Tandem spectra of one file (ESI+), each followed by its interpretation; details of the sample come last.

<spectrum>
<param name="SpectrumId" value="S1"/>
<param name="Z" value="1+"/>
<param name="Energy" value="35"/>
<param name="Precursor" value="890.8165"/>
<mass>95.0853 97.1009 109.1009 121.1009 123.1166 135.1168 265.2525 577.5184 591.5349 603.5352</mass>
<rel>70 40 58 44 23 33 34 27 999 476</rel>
<assignment>"C7H11+" "" "C8H13+" "" "" "" "" "" "C38H71O4+" "C39H71O4+"</assignment>
</spectrum>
Level 3: TG 53:2 | C56H104O6 | [M+NH4]+. Observed at 778 s.

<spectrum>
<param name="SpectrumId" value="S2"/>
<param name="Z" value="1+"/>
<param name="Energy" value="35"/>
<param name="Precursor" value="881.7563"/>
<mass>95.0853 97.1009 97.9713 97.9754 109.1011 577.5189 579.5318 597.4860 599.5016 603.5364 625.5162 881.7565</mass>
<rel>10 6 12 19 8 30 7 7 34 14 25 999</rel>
<assignment>"C7H11+" "C7H13+" "" "" "C8H13+" "" "" "C37H66NaO4+" "" "C39H71O4+" "C39H70NaO4+" "C55H102NaO6+ (precursor)"</assignment>
</spectrum>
Likely formula C55H102O6 ([M+Na]+, ion C55H102NaO6+). Likely class: Glycerolipids. Estimated probability 0.94. Observed at 780 s.

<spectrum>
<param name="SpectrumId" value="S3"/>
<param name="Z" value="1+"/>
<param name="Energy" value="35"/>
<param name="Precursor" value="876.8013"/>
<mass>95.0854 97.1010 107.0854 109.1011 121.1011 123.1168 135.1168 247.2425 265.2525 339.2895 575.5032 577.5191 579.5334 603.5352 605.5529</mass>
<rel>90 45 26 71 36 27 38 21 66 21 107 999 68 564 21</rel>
<assignment>"C7H11+" "C7H13+" "" "C8H13+" "" "" "" "" "C18H33O+" "" "C37H67O4+" "C37H69O4+" "C37H71O4+" "C39H71O4+" ""</assignment>
</spectrum>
Lipid: TG 52:2 (C55H102O6, [M+NH4]+). Observed at 779 s.

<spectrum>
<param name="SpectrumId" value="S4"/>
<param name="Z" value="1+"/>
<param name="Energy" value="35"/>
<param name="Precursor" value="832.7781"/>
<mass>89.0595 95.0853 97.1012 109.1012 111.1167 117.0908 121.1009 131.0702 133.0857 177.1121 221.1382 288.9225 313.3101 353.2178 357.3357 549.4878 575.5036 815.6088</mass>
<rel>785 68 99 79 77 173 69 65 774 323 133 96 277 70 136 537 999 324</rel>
<assignment>"" "C7H11+" "C7H13+" "C8H13+" "C8H15+" "C6H13O2+" "" "C6H11O3+" "" "" "" "" "C20H41O2+" "" "C22H45O3+" "C35H65O4+" "C37H67O4+" ""</assignment>
</spectrum>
Likely formula C53H98O5 ([M+NH4]+, ion C53H102NO5+). Likely class: Glycerolipids. Estimated probability 0.94. Observed at 779 s.

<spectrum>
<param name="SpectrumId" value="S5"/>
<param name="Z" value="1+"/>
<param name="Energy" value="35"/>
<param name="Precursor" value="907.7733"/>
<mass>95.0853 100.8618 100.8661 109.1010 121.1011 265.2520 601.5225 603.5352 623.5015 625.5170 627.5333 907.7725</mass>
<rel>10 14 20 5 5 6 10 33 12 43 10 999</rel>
<assignment>"C7H11+" "" "" "C8H13+" "" "C18H33O+" "" "C39H71O4+" "C39H68NaO4+" "" "" "C57H104NaO6+ (precursor)"</assignment>
</spectrum>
Ion formula probably C57H104NaO6+. Observed at 780 s.

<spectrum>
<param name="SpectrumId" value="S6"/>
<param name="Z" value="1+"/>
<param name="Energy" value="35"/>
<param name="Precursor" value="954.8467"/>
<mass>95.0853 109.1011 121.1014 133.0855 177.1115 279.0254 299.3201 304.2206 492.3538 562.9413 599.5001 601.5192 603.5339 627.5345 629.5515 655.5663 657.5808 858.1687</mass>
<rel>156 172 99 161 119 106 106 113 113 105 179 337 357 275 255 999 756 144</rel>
<assignment>"C7H11+" "C8H13+" "" "" "" "" "" "" "" "" "C39H67O4+" "C39H69O4+" "C39H71O4+" "C41H71O4+" "C41H73O4+" "C43H75O4+" "C43H77O4+" ""</assignment>
</spectrum>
Lipid: TG 58:5 (C61H108O6, [M+NH4]+). Observed at 777 s.

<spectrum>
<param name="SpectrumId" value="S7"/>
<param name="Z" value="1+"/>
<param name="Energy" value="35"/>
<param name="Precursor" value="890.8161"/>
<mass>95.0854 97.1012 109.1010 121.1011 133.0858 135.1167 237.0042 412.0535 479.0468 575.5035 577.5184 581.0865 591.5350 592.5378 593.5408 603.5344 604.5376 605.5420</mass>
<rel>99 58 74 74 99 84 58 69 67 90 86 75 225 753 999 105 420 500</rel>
<assignment>"C7H11+" "C7H13+" "C8H13+" "" "" "C10H15+" "" "" "" "C37H67O4+" "C37H69O4+" "" "C38H71O4+" "" "" "C39H71O4+" "" ""</assignment>
</spectrum>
Level 3: TG 53:2 | C56H104O6 | [M+NH4]+. Only the total of carbons and double bonds is known. Observed at 779 s.

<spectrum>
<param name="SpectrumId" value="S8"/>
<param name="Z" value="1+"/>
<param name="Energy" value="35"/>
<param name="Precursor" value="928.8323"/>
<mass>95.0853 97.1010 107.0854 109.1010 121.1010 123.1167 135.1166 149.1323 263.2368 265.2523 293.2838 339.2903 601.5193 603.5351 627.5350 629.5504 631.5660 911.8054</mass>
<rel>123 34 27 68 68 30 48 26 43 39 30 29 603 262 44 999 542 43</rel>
<assignment>"C7H11+" "" "" "C8H13+" "" "" "C10H15+" "" "C18H31O+" "" "" "" "C39H69O4+" "C39H71O4+" "C41H71O4+" "C41H73O4+" "C41H75O4+" "C59H107O6+ (loss of NH3)"</assignment>
</spectrum>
Lipid: TG 56:4 (C59H106O6, [M+NH4]+). Observed at 778 s.

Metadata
Organism or sample type: Homo sapiens
MS platform: Obitrap ID-X Tribrid
Decomposition stage: Fresh
Method: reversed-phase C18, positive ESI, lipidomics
Clinical group: deceased body donor
Time: 2-10 days (fresh, pre-placement)
Material: tibial bone
Dataset: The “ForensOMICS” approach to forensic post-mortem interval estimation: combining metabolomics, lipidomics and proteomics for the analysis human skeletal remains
